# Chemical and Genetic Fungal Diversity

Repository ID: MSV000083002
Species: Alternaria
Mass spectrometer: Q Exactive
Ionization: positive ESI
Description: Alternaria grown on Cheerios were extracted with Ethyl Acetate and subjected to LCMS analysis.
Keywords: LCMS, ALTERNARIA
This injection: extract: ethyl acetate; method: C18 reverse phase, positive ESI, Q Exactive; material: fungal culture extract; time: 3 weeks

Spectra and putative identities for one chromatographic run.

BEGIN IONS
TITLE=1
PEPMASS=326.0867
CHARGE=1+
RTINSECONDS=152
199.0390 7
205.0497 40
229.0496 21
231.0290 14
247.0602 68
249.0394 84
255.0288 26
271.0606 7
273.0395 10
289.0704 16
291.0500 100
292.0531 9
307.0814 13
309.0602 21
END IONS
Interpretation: Ion formula C14H16NO8+; adduct and structure open.
Peak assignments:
  199.0390 = C12H7O3+
  205.0497 = C11H9O4+
  229.0496 = C13H9O4+ (CH7NO4 lost)
  231.0290 = C12H7O5+ (C2H9NO3 lost)
  247.0602 = C13H11O5+ (CH5NO3 lost)
  249.0394 = C12H9O6+ (C2H7NO2 lost)
  273.0395 = C14H9O6+ (2 H2O + NH3 lost)
  291.0500 = C14H11O7+ (H2O + NH3 lost)
  309.0602 = C14H13O8+ (NH3 lost)

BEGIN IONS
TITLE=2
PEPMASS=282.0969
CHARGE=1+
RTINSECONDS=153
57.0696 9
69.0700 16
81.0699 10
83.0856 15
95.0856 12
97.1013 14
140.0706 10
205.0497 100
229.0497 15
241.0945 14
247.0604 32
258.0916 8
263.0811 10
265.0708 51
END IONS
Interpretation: Likely formula C13H12O6 ([M+NH4]+, ion C13H16NO6+).
Peak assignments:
  57.0696 = C4H9+
  69.0700 = C5H9+
  81.0699 = C6H9+
  83.0856 = C6H11+
  95.0856 = C7H11+
  97.1013 = C7H13+
  205.0497 = C11H9O4+ (C2H7NO2 lost)
  229.0497 = C13H9O4+ (2 H2O + NH3 lost)
  241.0945 = C11H15NO5+•
  247.0604 = C13H11O5+ (H2O + NH3 lost)
  265.0708 = C13H13O6+ (NH3 lost)

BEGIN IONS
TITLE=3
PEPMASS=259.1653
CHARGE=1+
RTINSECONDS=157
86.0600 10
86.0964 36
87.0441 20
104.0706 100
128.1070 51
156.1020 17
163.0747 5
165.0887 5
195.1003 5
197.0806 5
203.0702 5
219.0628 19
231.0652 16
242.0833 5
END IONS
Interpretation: Likely formula C12H22N2O4 ([M+H]+, ion C12H23N2O4+). Class: Carboxylic acids and derivatives.
Peak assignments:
  86.0600 = C4H8NO+
  86.0964 = C5H12N+
  87.0441 = C4H7O2+
  104.0706 = C4H10NO2+
  128.1070 = C7H14NO+
  156.1020 = C8H14NO2+
  163.0747 = C10H11O2+ (C2H12N2O2 lost)

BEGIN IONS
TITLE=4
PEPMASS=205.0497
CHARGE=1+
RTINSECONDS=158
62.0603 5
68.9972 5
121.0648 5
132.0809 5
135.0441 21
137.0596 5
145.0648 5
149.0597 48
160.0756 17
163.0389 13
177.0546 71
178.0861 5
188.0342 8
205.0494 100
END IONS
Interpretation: Ion formula C11H9O4+; adduct and structure open.
Peak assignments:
  68.9972 = C3HO2+
  121.0648 = C8H9O+ (C3O3 lost)
  135.0441 = C8H7O2+ (C3H2O2 lost)
  149.0597 = C9H9O2+ (C2O2 lost)
  163.0389 = C9H7O3+ (C2H2O lost)
  177.0546 = C10H9O3+ (CO lost)
  205.0494 = C11H9O4+ (precursor)

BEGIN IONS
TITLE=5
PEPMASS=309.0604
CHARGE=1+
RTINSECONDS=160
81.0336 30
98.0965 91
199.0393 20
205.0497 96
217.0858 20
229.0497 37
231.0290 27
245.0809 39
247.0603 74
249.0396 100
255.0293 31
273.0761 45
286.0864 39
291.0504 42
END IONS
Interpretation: Likely formula C14H12O8 ([M+H]+, ion C14H13O8+).
Peak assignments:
  81.0336 = C5H5O+
  199.0393 = C12H7O3+
  205.0497 = C11H9O4+
  229.0497 = C13H9O4+ (CH4O4 lost)
  231.0290 = C12H7O5+ (C2H6O3 lost)
  247.0603 = C13H11O5+ (CH2O3 lost)
  249.0396 = C12H9O6+ (C2H4O2 lost)
  291.0504 = C14H11O7+ (H2O lost)

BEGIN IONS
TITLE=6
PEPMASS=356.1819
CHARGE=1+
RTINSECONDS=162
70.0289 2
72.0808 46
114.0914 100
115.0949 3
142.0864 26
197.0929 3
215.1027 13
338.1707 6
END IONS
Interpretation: Ion formula C16H26N3O6+; adduct and structure open.
Peak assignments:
  72.0808 = C4H10N+
  114.0914 = C6H12NO+
  142.0864 = C7H12NO2+
  215.1027 = C9H15N2O4+
  338.1707 = C16H24N3O5+ (H2O lost)

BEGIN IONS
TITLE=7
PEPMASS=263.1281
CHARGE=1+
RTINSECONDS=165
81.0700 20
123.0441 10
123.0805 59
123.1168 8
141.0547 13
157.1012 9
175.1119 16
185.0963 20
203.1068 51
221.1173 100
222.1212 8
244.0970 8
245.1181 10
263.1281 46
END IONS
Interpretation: Ion formula C15H19O4+; adduct and structure open.
Peak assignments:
  81.0700 = C6H9+
  123.0441 = C7H7O2+
  123.0805 = C8H11O+
  123.1168 = C9H15+
  141.0547 = C7H9O3+
  157.1012 = C12H13+
  175.1119 = C12H15O+ (C3H4O3 lost)
  185.0963 = C13H13O+ (C2H6O3 lost)
  203.1068 = C13H15O2+ (C2H4O2 lost)
  221.1173 = C13H17O3+ (C2H2O lost)
  245.1181 = C15H17O3+ (H2O lost)
  263.1281 = C15H19O4+ (precursor)

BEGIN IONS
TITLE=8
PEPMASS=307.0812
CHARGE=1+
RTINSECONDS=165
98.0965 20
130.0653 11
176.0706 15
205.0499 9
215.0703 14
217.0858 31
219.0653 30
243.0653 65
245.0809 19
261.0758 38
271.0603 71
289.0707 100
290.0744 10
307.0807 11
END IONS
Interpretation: Likely formula C15H14O7 ([M+H]+, ion C15H15O7+).
Peak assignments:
  205.0499 = C11H9O4+
  215.0703 = C13H11O3+ (C2H4O4 lost)
  217.0858 = C13H13O3+ (C2H2O4 lost)
  219.0653 = C12H11O4+ (C3H4O3 lost)
  243.0653 = C14H11O4+ (CH2O2 + H2O lost)
  245.0809 = C14H13O4+ (CH2O3 lost)
  261.0758 = C14H13O5+ (CH2O2 lost)
  271.0603 = C15H11O5+ (2 H2O lost)
  289.0707 = C15H13O6+ (H2O lost)
  307.0807 = C15H15O7+ (precursor)

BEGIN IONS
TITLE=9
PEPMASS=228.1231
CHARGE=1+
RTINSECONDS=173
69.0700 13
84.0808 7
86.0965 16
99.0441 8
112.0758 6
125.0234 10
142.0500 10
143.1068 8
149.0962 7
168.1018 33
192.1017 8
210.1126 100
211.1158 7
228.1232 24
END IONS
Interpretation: Likely formula C11H17NO4 ([M+H]+, ion C11H18NO4+).
Peak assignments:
  69.0700 = C5H9+
  84.0808 = C5H10N+
  86.0965 = C5H12N+
  99.0441 = C5H7O2+
  112.0758 = C6H10NO+
  125.0234 = C6H5O3+
  142.0500 = C6H8NO3+ (C5H10O lost)
  143.1068 = C8H15O2+ (C3H3NO2 lost)
  149.0962 = C10H13O+ (CH5NO3 lost)
  168.1018 = C9H14NO2+ (C2H4O2 lost)
  192.1017 = C11H14NO2+ (2 H2O lost)
  210.1126 = C11H16NO3+ (H2O lost)
  228.1232 = C11H18NO4+ (precursor)

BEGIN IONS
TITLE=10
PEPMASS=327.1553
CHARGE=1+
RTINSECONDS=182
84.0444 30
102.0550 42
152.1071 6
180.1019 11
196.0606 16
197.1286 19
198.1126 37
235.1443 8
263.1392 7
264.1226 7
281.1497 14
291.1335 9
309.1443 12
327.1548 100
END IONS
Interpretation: Ion formula C15H23N2O6+; adduct and structure open.
Peak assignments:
  84.0444 = C4H6NO+
  102.0550 = C4H8NO2+
  152.1071 = C9H14NO+
  180.1019 = C10H14NO2+
  196.0606 = C9H10NO4+
  197.1286 = C10H17N2O2+
  198.1126 = C10H16NO3+
  235.1443 = C13H19N2O2+ (C2H4O4 lost)
  263.1392 = C14H19N2O3+ (CH2O2 + H2O lost)
  264.1226 = C14H18NO4+ (CH5NO2 lost)
  281.1497 = C14H21N2O4+ (CH2O2 lost)
  291.1335 = C15H19N2O4+ (2 H2O lost)
  309.1443 = C15H21N2O5+ (H2O lost)
  327.1548 = C15H23N2O6+ (precursor)

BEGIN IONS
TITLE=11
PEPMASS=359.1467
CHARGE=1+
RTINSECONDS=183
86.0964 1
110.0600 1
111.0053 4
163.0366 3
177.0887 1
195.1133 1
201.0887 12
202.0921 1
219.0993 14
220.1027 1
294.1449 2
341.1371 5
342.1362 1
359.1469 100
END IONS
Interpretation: Likely formula C18H24O6 ([M+Na]+, ion C18H24NaO6+).
Peak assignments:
  111.0053 = C3H4NaO3+
  163.0366 = C7H8NaO3+
  177.0887 = C9H14NaO2+
  201.0887 = C11H14NaO2+
  219.0993 = C11H16NaO3+
  341.1371 = C18H22NaO5+ (H2O lost)
  359.1469 = C18H24NaO6+ (precursor)

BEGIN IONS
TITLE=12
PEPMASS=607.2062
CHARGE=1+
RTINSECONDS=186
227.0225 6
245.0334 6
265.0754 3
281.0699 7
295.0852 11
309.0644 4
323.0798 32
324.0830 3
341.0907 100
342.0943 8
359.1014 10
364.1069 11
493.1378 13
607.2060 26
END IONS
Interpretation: Formula only (level 4): C28H27FN8O7, [M+H]+.
Peak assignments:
  281.0699 = C12H6FN8+
  295.0852 = C13H8FN8+
  359.1014 = C14H12FN8O3+
  607.2060 = C28H28FN8O7+ (precursor)

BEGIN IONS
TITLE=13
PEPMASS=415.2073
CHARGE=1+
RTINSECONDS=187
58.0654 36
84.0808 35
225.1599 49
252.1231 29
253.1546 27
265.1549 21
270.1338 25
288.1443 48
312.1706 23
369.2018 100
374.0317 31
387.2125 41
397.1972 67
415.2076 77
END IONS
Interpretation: Likely formula C19H30N2O8 ([M+H]+, ion C19H31N2O8+).
Peak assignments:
  58.0654 = C3H8N+
  84.0808 = C5H10N+
  225.1599 = C12H21N2O2+
  252.1231 = C13H18NO4+
  253.1546 = C13H21N2O3+
  265.1549 = C14H21N2O3+
  270.1338 = C13H20NO5+
  288.1443 = C13H22NO6+
  369.2018 = C18H29N2O6+ (CH2O2 lost)
  387.2125 = C18H31N2O7+ (CO lost)
  397.1972 = C19H29N2O7+ (H2O lost)
  415.2076 = C19H31N2O8+ (precursor)

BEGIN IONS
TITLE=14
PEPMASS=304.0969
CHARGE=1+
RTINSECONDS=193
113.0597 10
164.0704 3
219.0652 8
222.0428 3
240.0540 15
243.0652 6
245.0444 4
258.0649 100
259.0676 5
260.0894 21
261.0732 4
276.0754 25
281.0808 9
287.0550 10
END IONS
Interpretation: Not annotated.

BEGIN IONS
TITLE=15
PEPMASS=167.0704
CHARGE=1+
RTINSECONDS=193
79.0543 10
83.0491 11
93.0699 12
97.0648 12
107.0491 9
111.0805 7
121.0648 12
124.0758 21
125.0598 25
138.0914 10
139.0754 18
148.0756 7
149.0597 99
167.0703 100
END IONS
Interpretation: Ion formula C9H11O3+; adduct and structure open.
Peak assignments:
  79.0543 = C6H7+ (C3H4O3 lost)
  83.0491 = C5H7O+ (C4H4O2 lost)
  93.0699 = C7H9+ (C2H2O3 lost)
  97.0648 = C6H9O+ (C3H2O2 lost)
  107.0491 = C7H7O+ (C2H4O2 lost)
  111.0805 = C7H11O+ (C2O2 lost)
  121.0648 = C8H9O+ (CH2O2 lost)
  125.0598 = C7H9O2+ (C2H2O lost)
  139.0754 = C8H11O2+ (CO lost)
  149.0597 = C9H9O2+ (H2O lost)
  167.0703 = C9H11O3+ (precursor)

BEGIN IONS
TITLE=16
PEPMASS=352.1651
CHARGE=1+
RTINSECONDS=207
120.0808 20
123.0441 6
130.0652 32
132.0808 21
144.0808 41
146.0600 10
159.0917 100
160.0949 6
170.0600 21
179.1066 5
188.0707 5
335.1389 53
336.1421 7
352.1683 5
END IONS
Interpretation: Trp-Phe, C20H21N3O3, [M+H]+, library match (level 2). SMILES NC(Cc1c[nH]c2ccccc12)C(=O)NC(Cc1ccccc1)C(=O)O. Class: Carboxylic acids and derivatives.
Peak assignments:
  120.0808 = C8H10N+ phenylalanine immonium
  130.0652 = C9H8N+ indolylmethyl (quinolinium)
  132.0808 = C9H10N+
  144.0808 = C10H10N+
  146.0600 = C9H8NO+
  159.0917 = C10H11N2+ tryptophan immonium
  170.0600 = C11H8NO+
  188.0707 = C11H10NO2+
  335.1389 = C20H19N2O3+ (NH3 lost)
  352.1683 = C20H22N3O3+ (precursor)

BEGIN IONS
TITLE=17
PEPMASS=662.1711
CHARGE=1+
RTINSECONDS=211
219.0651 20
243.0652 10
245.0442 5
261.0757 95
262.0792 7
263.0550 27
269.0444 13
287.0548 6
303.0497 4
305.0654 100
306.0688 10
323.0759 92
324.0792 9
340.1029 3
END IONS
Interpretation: No confident match or formula.

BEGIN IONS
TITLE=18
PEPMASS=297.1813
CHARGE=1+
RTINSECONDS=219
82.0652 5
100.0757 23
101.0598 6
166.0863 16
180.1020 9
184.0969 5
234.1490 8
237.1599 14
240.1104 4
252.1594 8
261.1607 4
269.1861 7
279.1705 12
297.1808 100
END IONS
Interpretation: Tentative composition C15H25N2O4+. This ion alone may not settle the call.
Peak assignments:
  82.0652 = C5H8N+
  100.0757 = C5H10NO+
  101.0598 = C5H9O2+
  166.0863 = C9H12NO2+
  180.1020 = C10H14NO2+
  184.0969 = C9H14NO3+
  234.1490 = C14H20NO2+ (CH5NO2 lost)
  237.1599 = C13H21N2O2+ (C2H4O2 lost)
  240.1104 = C11H16N2O4+•
  252.1594 = C14H22NO3+ (CH3NO lost)
  261.1607 = C15H21N2O2+ (2 H2O lost)
  269.1861 = C14H25N2O3+ (CO lost)
  279.1705 = C15H23N2O3+ (H2O lost)
  297.1808 = C15H25N2O4+ (precursor)

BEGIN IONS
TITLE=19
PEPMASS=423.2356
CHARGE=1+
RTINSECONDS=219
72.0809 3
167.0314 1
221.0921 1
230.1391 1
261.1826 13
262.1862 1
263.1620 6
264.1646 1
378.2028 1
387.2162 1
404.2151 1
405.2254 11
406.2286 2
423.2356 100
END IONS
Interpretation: Likely formula C21H36O7 ([M+Na]+, ion C21H36NaO7+).
Peak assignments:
  167.0314 = C6H8NaO4+
  261.1826 = C15H26NaO2+
  263.1620 = C14H24NaO3+
  405.2254 = C21H34NaO6+ (H2O lost)
  423.2356 = C21H36NaO7+ (precursor)

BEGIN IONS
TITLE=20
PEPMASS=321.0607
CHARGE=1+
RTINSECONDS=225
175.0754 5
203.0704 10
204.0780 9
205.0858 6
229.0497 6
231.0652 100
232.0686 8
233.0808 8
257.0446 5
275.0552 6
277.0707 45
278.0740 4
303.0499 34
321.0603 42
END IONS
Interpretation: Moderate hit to alternarian acid, COc1cc(O)c(C(=O)O)c(-c2c(C)cc(C(=O)O)oc2=O)c1; C15H12O8 as [M+H]+. The formula is firmer than the structure. Compound class: Benzenoids > Benzene and substituted derivatives.
Peak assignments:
  231.0652 = C13H11O4+ (C2H2O4 lost)
  257.0446 = C14H9O5+ (CH2O2 + H2O lost)
  275.0552 = C14H11O6+ (CH2O2 lost)
  277.0707 = C14H13O6+ (CO2 lost)
  303.0499 = C15H11O7+ (H2O lost)
  321.0603 = C15H13O8+ (precursor)

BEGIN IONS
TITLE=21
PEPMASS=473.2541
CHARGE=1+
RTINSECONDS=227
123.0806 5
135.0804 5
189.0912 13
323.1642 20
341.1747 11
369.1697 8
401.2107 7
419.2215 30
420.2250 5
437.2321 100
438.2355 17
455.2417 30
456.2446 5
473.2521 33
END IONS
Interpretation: Ion formula C27H37O7+; adduct and structure open.
Peak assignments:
  123.0806 = C8H11O+
  135.0804 = C9H11O+
  189.0912 = C12H13O2+
  323.1642 = C21H23O3+
  341.1747 = C21H25O4+
  369.1697 = C22H25O5+
  401.2107 = C27H29O3+ (H8O4 lost)
  419.2215 = C27H31O4+ (3 H2O lost)
  437.2321 = C27H33O5+ (2 H2O lost)
  455.2417 = C27H35O6+ (H2O lost)
  473.2521 = C27H37O7+ (precursor)

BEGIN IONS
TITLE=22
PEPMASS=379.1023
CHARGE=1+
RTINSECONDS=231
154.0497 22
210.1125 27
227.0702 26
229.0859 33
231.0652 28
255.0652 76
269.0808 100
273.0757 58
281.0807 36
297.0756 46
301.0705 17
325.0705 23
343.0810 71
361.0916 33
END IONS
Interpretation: Likely formula C18H18O9 ([M+H]+, ion C18H19O9+).
Ranked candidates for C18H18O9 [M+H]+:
  38% Alternatain C, COc1cc(O)c2c(c1)C1=CC3OC(O)(C(=O)O)CC3(O)CC1(C)OC2=O
  62% something else
Peak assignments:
  227.0702 = C14H11O3+
  229.0859 = C14H13O3+
  231.0652 = C13H11O4+
  255.0652 = C15H11O4+
  269.0808 = C16H13O4+
  273.0757 = C15H13O5+
  281.0807 = C17H13O4+ (CH6O5 lost)
  297.0756 = C17H13O5+ (CH6O4 lost)
  301.0705 = C16H13O6+ (C2H6O3 lost)
  325.0705 = C18H13O6+ (3 H2O lost)
  343.0810 = C18H15O7+ (2 H2O lost)
  361.0916 = C18H17O8+ (H2O lost)

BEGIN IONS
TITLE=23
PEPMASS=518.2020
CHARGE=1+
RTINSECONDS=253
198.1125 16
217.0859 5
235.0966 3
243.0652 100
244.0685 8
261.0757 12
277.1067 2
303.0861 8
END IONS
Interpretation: Tentative composition C26H32NO10+. This ion alone may not settle the call.
Peak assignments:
  198.1125 = C10H16NO3+
  217.0859 = C13H13O3+
  243.0652 = C14H11O4+
  261.0757 = C14H13O5+
  303.0861 = C16H15O6+

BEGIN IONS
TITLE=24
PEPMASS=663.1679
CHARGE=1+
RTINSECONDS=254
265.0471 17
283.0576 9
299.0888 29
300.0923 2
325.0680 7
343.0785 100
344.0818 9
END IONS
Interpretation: Ion formula C32H32NaO14+; adduct and structure open.
Peak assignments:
  265.0471 = C14H10NaO4+
  283.0576 = C14H12NaO5+
  299.0888 = C15H16NaO5+
  325.0680 = C16H14NaO6+
  343.0785 = C16H16NaO7+

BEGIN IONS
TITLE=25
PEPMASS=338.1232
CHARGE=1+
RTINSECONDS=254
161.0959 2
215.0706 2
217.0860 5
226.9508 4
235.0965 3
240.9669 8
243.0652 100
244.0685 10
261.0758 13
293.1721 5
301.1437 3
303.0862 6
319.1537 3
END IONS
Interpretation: Likely formula C16H16O7 ([M+NH4]+, ion C16H20NO7+).
Peak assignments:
  217.0860 = C13H13O3+
  243.0652 = C14H11O4+ (C2H9NO3 lost)
  261.0758 = C14H13O5+ (C2H7NO2 lost)
  303.0862 = C16H15O6+ (H2O + NH3 lost)

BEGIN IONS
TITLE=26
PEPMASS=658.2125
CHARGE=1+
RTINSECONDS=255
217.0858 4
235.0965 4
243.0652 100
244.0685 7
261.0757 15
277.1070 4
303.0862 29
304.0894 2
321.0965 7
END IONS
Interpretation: Ion formula C32H36NO14+; adduct and structure open. This ion alone may not settle the call.
Peak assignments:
  217.0858 = C13H13O3+
  243.0652 = C14H11O4+
  261.0757 = C14H13O5+
  303.0862 = C16H15O6+
  321.0965 = C16H17O7+

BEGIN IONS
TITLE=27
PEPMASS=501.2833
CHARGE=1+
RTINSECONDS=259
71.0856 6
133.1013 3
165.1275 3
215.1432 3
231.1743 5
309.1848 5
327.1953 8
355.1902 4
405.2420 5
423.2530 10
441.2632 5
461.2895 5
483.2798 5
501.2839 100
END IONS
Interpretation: Ion formula C29H41O7+; adduct and structure open.
Peak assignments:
  71.0856 = C5H11+
  133.1013 = C10H13+
  165.1275 = C11H17O+
  215.1432 = C15H19O+
  231.1743 = C16H23O+
  309.1848 = C21H25O2+
  327.1953 = C21H27O3+
  355.1902 = C22H27O4+
  405.2420 = C27H33O3+ (C2H8O4 lost)
  423.2530 = C27H35O4+ (C2H6O3 lost)
  441.2632 = C27H37O5+ (C2H4O2 lost)
  501.2839 = C29H41O7+ (precursor)

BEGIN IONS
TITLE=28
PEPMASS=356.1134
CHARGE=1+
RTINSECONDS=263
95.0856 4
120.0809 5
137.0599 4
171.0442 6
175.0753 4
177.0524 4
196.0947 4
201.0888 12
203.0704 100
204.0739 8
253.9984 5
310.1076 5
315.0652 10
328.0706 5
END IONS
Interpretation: C19H17NO6, [M+H]+: c1(NC(=O)C=CC=Cc2ccc(O)c(OC)c2)ccc(O)cc1C(=O)O or an isomer (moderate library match).
Peak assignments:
  171.0442 = C11H7O2+
  175.0753 = C11H11O2+
  203.0704 = C12H11O3+

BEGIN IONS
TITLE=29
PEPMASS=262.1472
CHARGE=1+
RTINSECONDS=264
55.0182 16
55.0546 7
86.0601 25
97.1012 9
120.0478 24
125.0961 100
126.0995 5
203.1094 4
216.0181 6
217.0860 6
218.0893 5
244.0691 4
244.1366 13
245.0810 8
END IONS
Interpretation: Likely formula C12H23NO3S ([M+H]+, ion C12H24NO3S+). Class: Fatty Acyls.
Peak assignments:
  55.0182 = C3H3O+
  55.0546 = C4H7+
  86.0601 = C4H8NO+
  97.1012 = C7H13+
  120.0478 = C4H10NOS+
  125.0961 = C8H13O+
  244.1366 = C12H22NO2S+ (H2O lost)

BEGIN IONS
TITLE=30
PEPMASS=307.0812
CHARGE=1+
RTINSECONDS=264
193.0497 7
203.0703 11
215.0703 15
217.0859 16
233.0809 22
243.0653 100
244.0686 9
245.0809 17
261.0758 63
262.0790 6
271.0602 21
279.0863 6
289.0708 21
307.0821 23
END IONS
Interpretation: Ion formula C15H15O7+; adduct and structure open.
Peak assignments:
  193.0497 = C10H9O4+
  203.0703 = C12H11O3+
  215.0703 = C13H11O3+ (C2H4O4 lost)
  217.0859 = C13H13O3+ (C2H2O4 lost)
  233.0809 = C13H13O4+ (C2H2O3 lost)
  243.0653 = C14H11O4+ (CH2O2 + H2O lost)
  245.0809 = C14H13O4+ (CH2O3 lost)
  261.0758 = C14H13O5+ (CH2O2 lost)
  271.0602 = C15H11O5+ (2 H2O lost)
  279.0863 = C14H15O6+ (CO lost)
  289.0708 = C15H13O6+ (H2O lost)
  307.0821 = C15H15O7+ (precursor)
